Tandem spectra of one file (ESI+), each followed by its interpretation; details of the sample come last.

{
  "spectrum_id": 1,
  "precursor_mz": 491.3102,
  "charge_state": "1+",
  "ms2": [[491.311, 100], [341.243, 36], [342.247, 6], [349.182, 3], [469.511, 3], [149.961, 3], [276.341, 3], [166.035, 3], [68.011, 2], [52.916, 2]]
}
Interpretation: Unknown. Elutes at 492 s.

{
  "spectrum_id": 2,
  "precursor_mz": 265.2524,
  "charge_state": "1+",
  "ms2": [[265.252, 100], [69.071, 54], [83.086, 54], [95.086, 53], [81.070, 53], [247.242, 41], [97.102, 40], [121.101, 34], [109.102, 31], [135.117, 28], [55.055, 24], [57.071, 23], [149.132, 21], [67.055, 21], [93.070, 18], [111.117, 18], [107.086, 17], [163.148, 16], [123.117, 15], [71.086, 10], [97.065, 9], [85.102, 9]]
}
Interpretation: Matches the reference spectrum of FA 18:1: C18H34O2, ion [M+H-H2O]+. Elutes at 504 s.
Peak formulas, by exact mass: m/z 265.252 precursor; m/z 247.242 C18H31+ loss of H2O; m/z 163.148 C12H19+; m/z 149.132 C11H17+; m/z 135.117 C10H15+; m/z 123.117 C9H15+; m/z 121.101 C9H13+; m/z 111.117 C8H15+; m/z 109.102 C8H13+; m/z 107.086 C8H11+; m/z 97.102 C7H13+; m/z 97.065 C6H9O+; m/z 95.086 C7H11+; m/z 93.070 C7H9+; m/z 85.102 C6H13+; m/z 83.086 C6H11+; m/z 81.070 C6H9+; m/z 71.086 C5H11+; m/z 69.071 C5H9+; m/z 67.055 C5H7+; m/z 57.071 C4H9+; m/z 55.055 C4H7+

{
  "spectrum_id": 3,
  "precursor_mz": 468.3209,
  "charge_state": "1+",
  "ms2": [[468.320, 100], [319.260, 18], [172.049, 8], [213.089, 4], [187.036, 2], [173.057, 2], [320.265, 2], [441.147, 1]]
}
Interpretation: Not annotated. Elutes at 492 s.

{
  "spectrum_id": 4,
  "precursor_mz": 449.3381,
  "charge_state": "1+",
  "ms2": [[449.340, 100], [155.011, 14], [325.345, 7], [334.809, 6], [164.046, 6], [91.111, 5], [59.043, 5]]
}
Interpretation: Unassigned. Elutes at 507 s.

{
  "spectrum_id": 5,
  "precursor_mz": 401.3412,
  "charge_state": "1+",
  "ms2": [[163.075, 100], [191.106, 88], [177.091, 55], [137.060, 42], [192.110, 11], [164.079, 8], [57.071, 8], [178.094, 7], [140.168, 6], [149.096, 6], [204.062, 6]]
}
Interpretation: Ion formula C27H45O2+; adduct and structure open. Elutes at 498 s.
Peak formulas, by exact mass: m/z 191.106 C12H15O2+; m/z 177.091 C11H13O2+; m/z 163.075 C10H11O2+; m/z 149.096 C10H13O+; m/z 137.060 C8H9O2+; m/z 57.071 C4H9+

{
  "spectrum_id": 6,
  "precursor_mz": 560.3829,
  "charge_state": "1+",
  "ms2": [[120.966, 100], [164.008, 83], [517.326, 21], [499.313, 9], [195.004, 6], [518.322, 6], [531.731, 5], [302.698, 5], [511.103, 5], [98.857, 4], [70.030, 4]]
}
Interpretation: Not annotated. Elutes at 487 s.

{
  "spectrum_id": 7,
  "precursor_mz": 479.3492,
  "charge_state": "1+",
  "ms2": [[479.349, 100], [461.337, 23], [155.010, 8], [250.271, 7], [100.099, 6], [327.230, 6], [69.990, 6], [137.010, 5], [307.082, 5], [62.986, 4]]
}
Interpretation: No annotation. Elutes at 501 s.

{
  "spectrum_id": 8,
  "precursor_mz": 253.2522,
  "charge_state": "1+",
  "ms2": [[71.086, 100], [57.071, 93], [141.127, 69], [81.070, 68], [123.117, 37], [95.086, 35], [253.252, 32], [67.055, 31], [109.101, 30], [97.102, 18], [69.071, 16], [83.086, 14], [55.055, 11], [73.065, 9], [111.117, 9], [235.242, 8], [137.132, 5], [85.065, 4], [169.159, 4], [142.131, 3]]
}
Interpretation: Ion formula C17H33O+; adduct and structure open. Elutes at 486 s.
Peak formulas, by exact mass: m/z 253.252 precursor; m/z 235.242 C17H31+ loss of H2O; m/z 141.127 C9H17O+; m/z 137.132 C10H17+; m/z 123.117 C9H15+; m/z 111.117 C8H15+; m/z 109.101 C8H13+; m/z 97.102 C7H13+; m/z 95.086 C7H11+; m/z 83.086 C6H11+; m/z 81.070 C6H9+; m/z 73.065 C4H9O+; m/z 71.086 C5H11+; m/z 69.071 C5H9+; m/z 67.055 C5H7+; m/z 57.071 C4H9+; m/z 55.055 C4H7+

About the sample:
Organism or sample type: Rattus norvegicus
Mass spectrometer: Q Exactive
This injection: strain: Sprague Dawley; material: feces; method: C18 reverse phase, positive mode, Q Exactive; treatment: control diet; extract: methanol-water methanol-water (1:1); time: time point 2; latitude and longitude as deposited: 42.06 N, 87.67 W
Project: ONR Primary - Stool and Plasma
Tags: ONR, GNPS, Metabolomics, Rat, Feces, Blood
